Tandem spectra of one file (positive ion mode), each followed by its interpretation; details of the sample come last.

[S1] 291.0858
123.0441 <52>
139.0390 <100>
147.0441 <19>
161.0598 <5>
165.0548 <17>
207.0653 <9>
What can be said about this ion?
Neutral formula C15H14O6 ([M+H]+); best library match epicatechin, SMILES Oc1cc(O)c2c(c1)OC(c1ccc(O)c(O)c1)C(O)C2. Could also be 3`,4,4`,5,7-Pentahydroxyflavan (Oc1cc(O)c2c(c1)OC(c1ccc(O)c(O)c1)CC2O). Belongs to Flavonoids. tR 1.5 min.

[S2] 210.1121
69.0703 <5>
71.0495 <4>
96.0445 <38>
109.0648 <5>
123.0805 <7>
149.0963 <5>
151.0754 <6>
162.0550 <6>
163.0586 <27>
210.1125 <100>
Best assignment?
Ion formula C11H16NO3+; adduct and structure open. tR 1.5 min.

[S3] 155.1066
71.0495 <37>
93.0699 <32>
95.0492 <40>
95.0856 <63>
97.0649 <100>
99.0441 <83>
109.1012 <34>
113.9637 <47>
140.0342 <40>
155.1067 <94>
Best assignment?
Ion formula C9H15O2+; adduct and structure open. May be an in-source fragment. tR 1.5 min.

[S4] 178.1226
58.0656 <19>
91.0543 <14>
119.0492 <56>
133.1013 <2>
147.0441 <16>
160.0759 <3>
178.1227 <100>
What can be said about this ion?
Ion formula C11H16NO+; adduct and structure open. tR 1.6 min.
Chance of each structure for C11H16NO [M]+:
- (2-formylphenyl)methyl-trimethylazanium, C[N+](C)(C)Cc1ccccc1C=O 16%
- trimethyl(phenacyl)azanium, C[N+](C)(C)CC(=O)c1ccccc1 9%
- (3-formylphenyl)methyl-trimethylazanium, C[N+](C)(C)Cc1cccc(C=O)c1 6%
- something else 69%

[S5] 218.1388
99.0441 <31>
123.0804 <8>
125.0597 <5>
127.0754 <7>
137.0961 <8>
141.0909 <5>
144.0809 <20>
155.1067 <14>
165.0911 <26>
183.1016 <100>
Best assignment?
Ion C10H20NO4+, likely [M+NH4]+ of C10H16O4; structure open. tR 1.6 min.
Chance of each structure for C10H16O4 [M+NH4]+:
- 6,9-dioxo-decanoic acid, CC(=O)CCC(=O)CCCCC(=O)O 17%
- something else 83%

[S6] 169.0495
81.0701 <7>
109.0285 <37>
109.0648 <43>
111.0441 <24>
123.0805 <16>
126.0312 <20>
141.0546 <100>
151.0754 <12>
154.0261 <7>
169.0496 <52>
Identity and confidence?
Ion formula C8H9O4+; adduct and structure open. tR 1.6 min.

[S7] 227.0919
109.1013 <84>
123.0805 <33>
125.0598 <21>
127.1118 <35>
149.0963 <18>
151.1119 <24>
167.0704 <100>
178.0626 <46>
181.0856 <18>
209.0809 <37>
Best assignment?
Level 4: C11H15O5+. tR 1.7 min.

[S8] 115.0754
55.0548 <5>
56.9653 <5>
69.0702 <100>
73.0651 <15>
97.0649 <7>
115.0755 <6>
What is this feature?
Ion C6H11O2+, likely [M+H]+ of C6H10O2; structure open. Likely class: Lactones. tR 1.7 min.
Chance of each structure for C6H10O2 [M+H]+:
- Caprolactone, O=C1CCCCCO1 27%
- 5-Hexanolide, CC1CCCC(=O)O1 5%
- Gamma-Caprolactone, CCC1CCC(=O)O1 4%
- something else 64%

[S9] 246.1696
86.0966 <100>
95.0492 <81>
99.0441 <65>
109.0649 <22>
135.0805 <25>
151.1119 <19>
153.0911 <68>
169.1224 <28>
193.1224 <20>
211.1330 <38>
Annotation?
Ion formula C12H24NO4+; adduct and structure open. tR 1.7 min.

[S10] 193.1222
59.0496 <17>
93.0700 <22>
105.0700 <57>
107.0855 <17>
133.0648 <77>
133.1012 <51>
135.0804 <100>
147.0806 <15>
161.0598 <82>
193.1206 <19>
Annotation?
Ion formula C12H17O2+; adduct and structure open. tR 1.7 min.

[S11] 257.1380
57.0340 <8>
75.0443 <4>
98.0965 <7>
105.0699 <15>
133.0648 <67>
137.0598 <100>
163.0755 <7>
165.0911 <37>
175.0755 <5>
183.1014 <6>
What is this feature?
Ion formula C13H21O5+; adduct and structure open. Likely class: Phenol ethers. tR 1.8 min.

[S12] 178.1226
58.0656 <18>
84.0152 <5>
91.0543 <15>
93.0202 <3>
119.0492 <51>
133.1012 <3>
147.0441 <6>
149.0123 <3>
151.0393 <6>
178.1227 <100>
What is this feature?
Ion formula C11H16NO+; adduct and structure open. tR 1.8 min.
Chance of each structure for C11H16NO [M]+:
- (2-formylphenyl)methyl-trimethylazanium, C[N+](C)(C)Cc1ccccc1C=O 16%
- trimethyl(phenacyl)azanium, C[N+](C)(C)CC(=O)c1ccccc1 9%
- (3-formylphenyl)methyl-trimethylazanium, C[N+](C)(C)Cc1cccc(C=O)c1 6%
- something else 69%

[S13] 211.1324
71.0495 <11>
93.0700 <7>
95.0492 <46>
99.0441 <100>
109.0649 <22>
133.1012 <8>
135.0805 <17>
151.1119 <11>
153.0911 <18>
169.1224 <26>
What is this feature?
Ion formula C12H19O3+; adduct and structure open. tR 1.9 min.

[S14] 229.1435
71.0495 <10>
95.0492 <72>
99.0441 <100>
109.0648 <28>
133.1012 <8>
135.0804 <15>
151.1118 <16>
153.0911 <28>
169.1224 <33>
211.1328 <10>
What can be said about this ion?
Ion C12H21O4+, likely [M+H]+ of C12H20O4; structure open. tR 1.9 min.

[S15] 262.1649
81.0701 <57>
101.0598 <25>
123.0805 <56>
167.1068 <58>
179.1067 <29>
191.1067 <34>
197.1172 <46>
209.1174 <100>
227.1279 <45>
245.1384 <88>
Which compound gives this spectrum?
Ion formula C12H24NO5+; adduct and structure open. tR 1.9 min.

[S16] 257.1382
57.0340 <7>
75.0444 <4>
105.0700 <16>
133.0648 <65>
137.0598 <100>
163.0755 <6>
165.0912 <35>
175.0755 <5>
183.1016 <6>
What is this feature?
Ion formula C13H21O5+; adduct and structure open. tR 2.0 min.

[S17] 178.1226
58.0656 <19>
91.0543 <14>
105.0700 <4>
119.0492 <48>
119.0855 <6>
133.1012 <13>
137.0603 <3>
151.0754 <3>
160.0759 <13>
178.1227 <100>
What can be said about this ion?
Ion formula C11H16NO+; adduct and structure open. tR 2.0 min.
Chance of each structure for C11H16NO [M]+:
- (2-formylphenyl)methyl-trimethylazanium, C[N+](C)(C)Cc1ccccc1C=O 16%
- trimethyl(phenacyl)azanium, C[N+](C)(C)CC(=O)c1ccccc1 9%
- (3-formylphenyl)methyl-trimethylazanium, C[N+](C)(C)Cc1cccc(C=O)c1 6%
- something else 69%

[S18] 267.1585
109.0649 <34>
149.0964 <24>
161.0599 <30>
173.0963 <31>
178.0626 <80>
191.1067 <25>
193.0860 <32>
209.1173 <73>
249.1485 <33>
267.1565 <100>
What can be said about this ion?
Level 4: C15H23O4+. tR 2.0 min.

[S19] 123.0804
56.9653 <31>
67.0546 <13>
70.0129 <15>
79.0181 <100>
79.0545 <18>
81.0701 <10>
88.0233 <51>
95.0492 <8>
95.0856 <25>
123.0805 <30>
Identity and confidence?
Ion C8H11O+, likely [M+H]+ of C8H10O; structure open. tR 2.0 min.

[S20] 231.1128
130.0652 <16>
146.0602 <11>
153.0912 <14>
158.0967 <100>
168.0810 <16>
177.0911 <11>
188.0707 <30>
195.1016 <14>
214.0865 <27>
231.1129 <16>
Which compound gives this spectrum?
Tentative: Tetrahydroharman-3-carboxylic acid (C13H14N2O2, [M+H]+), C1c2c([nH]c3ccccc23)C(C)NC1C(=O)O, or a close isomer. tR 2.0 min.

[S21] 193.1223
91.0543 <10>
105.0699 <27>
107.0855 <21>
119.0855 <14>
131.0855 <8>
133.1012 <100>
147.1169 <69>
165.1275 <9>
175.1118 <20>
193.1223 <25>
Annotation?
Ion formula C12H17O2+; adduct and structure open. tR 2.2 min.

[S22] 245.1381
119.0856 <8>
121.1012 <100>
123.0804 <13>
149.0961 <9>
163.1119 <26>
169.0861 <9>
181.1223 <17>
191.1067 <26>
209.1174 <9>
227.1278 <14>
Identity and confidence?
Ion C12H21O5+, likely [M+H]+ of C12H20O5; structure open. tR 2.2 min.

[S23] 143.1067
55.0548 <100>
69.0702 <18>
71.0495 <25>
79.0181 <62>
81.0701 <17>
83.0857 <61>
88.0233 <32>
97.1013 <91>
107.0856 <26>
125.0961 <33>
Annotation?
Ion formula C8H15O2+; adduct and structure open. May be an in-source fragment. tR 2.3 min.

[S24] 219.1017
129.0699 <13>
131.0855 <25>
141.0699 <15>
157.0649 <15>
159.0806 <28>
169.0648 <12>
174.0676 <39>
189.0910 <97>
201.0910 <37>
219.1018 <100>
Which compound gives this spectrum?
Ion formula C13H15O3+; adduct and structure open. tR 2.3 min.

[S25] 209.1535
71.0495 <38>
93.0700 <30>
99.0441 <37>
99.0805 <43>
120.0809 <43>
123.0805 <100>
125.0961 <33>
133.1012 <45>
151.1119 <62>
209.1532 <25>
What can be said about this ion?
Formula only (level 4): ion C13H21O2+; adduct uncertain. tR 2.3 min.

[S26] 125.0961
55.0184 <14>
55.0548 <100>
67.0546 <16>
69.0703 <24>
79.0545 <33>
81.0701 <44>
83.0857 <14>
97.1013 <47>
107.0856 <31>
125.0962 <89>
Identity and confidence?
Ion formula C8H13O+; adduct and structure open. tR 2.3 min.

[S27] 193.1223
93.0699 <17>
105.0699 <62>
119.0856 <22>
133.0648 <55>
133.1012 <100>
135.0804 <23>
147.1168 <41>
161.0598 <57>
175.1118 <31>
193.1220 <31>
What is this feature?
Ion formula C12H17O2+; adduct and structure open. tR 2.4 min.
Chance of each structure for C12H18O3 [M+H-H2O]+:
- Jasmonic acid, CCC=CCC1C(=O)CCC1CC(=O)O 11%
- something else 89%

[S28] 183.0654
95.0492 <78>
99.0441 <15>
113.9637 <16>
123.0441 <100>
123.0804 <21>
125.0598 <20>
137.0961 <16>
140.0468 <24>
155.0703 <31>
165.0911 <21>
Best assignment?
Ion C9H11O4+, likely [M+H]+ of C9H10O4; structure open. tR 2.4 min.
Chance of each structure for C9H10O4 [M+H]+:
- Syringaldehyde, COc1cc(C=O)cc(OC)c1O 28%
- 5-hydroxy-2,4-dimethoxybenzaldehyde, COc1cc(OC)c(C=O)cc1O 3%
- 4-hydroxy-2,5-dimethoxybenzaldehyde, COc1cc(C=O)c(OC)cc1O 3%
- something else 66%

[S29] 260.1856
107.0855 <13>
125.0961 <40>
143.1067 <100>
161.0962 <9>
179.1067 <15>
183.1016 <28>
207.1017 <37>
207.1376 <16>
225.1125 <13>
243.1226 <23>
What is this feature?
Ion C13H26NO4+, likely [M+NH4]+ of C13H22O4; structure open. tR 2.4 min.

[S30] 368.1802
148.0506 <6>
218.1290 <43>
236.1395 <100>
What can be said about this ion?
Ion C17H26N3O6+, likely [M+H]+ of C17H25N3O6; structure open. tR 2.4 min.
Chance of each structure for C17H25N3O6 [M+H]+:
- CCCCCC(O)c1cnc2ccn(C3OC(CO)C(O)C3O)c(=O)n12 (in silico) 15%
- something else 85%

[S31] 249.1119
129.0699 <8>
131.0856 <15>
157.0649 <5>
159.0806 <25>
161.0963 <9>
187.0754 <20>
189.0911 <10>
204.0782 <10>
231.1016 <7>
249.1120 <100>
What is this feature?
Ion formula C14H17O4+; adduct and structure open. tR 2.4 min.

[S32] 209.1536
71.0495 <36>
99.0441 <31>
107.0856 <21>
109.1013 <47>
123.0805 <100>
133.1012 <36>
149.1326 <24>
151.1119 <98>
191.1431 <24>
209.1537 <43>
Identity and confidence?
Ion formula C13H21O2+; adduct and structure open. tR 2.5 min.

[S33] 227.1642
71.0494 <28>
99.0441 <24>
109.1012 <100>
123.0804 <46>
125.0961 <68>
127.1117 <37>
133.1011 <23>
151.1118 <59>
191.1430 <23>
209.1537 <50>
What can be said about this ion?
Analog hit: 7-methylidene-10-oxo-4-propan-2-ylundec-5-enoic acid | C=C(C=CC(CCC(=O)O)C(C)C)CCC(C)=O | [M+H]+ | delta -26.0157 | -C2H2. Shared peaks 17, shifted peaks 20. Likely C13H22O3, observed as [M+H]+. The scaffold is a hypothesis. tR 2.5 min.

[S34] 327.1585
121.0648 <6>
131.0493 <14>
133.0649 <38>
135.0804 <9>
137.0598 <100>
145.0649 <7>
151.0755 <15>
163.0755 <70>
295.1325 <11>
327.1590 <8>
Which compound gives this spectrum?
Ion formula C20H23O4+; adduct and structure open. tR 2.6 min.

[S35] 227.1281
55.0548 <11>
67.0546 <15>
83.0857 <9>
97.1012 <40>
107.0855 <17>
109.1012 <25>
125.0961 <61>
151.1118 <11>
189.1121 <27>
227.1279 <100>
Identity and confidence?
Ion formula C12H19O4+; adduct and structure open. tR 2.6 min.

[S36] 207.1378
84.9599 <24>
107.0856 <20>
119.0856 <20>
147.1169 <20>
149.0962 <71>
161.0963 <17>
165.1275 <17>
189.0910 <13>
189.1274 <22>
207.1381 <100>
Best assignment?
Ion formula C13H19O2+; adduct and structure open. tR 2.7 min.

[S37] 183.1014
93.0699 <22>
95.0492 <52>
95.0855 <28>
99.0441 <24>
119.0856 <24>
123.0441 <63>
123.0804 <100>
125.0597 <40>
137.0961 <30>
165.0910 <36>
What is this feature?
Ion formula C10H15O3+; adduct and structure open. tR 2.7 min.

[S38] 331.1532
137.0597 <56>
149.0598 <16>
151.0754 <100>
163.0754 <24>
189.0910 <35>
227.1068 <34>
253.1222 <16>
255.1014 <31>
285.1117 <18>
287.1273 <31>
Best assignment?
Ion formula C19H23O5+; adduct and structure open. tR 2.7 min.

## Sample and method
Species: Homo sapiens
Instrument: Q Exactive
Preparation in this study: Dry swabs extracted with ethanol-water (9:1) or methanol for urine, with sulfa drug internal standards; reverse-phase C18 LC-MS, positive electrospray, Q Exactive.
Material: feces
Extract: ethanol-water (9:1)
Clinical group: healthy
Method: C18 positive ESI, Q Exactive
Title: Amerindians UrbanizationGradient
Tags: feces, urine, skin, urban
Accession: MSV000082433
